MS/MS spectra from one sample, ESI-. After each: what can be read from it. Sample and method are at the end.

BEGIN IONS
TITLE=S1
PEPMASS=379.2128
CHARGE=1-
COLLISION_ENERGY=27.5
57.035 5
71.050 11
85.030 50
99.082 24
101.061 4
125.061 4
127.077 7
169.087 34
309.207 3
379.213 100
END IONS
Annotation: C21H31O6-; most likely C21H32O6 as [M-H]-. No structure assigned. Class: Prenol lipids.
Peak formulas, by exact mass: 57.035 C3H5O-; 71.050 C4H7O-; 85.030 C4H5O2-; 99.082 C6H11O-; 101.061 C5H9O2-; 125.061 C7H9O2-; 127.077 C7H11O2-; 169.087 C9H13O3-; 309.207 C18H29O4-; 379.213 C21H31O6- (precursor)

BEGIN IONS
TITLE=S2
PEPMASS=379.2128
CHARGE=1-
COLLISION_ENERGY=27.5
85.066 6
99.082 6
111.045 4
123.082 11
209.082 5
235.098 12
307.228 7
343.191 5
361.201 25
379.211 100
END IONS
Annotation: C21H31O6-; most likely C21H32O6 as [M-H]-. No structure assigned.
Peak formulas, by exact mass: 85.066 C5H9O-; 99.082 C6H11O-; 111.045 C6H7O2-; 123.082 C8H11O-; 209.082 C11H13O4-; 235.098 C13H15O4-; 307.228 C19H31O3-; 343.191 C21H27O4-; 361.201 C21H29O5-; 379.211 C21H31O6- (precursor)
Chance of each structure for C21H32O6 [M-H]-: CC(C)CC(=O)C1=C(O)C2(O)C(CC3C(C)(C)C(C(C)(C)O)CC32O)C1=O: 0.33; CC(C)=CCC1C(=O)C(C(=O)CC(C)C)=C(O)C1(O)C(=O)CCC(C)(C)O (in silico): 0.05; CCC(C)C(=O)C1=C(O)C2(O)C(CC3C(C)(C)C(C(C)(C)O)CC32O)C1=O: 0.04; something else: 0.58

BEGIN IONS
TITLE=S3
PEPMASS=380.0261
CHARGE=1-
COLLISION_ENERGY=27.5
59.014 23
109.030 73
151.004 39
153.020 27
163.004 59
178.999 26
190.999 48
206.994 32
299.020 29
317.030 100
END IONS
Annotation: Level 4: C15H10NO11-.
Peak formulas, by exact mass: 59.014 C2H3O2-; 109.030 C6H5O2-; 153.020 C7H5O4-

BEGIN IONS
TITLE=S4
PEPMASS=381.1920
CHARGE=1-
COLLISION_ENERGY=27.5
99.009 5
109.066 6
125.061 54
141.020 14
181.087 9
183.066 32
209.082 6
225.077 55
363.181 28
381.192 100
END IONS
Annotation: C20H29O7-; most likely C20H30O7 as [M-H]-. No structure assigned.
Peak formulas, by exact mass: 99.009 C4H3O3-; 109.066 C7H9O-; 125.061 C7H9O2-; 141.020 C6H5O4-; 181.087 C10H13O3-; 183.066 C9H11O4-; 209.082 C11H13O4-; 225.077 C11H13O5-; 363.181 C20H27O6-; 381.192 C20H29O7- (precursor)

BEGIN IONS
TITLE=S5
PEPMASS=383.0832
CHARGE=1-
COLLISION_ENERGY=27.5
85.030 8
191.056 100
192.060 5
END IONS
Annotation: Tentative composition C13H19O13-.
Peak formulas, by exact mass: 85.030 C4H5O2-; 191.056 C7H11O6-

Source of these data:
Study organism: Hypericum longistylum
MS platform: Q Exactive
Data set: Reference metabolome of Hypericum longistylum, several tissues, redundant spectra removed
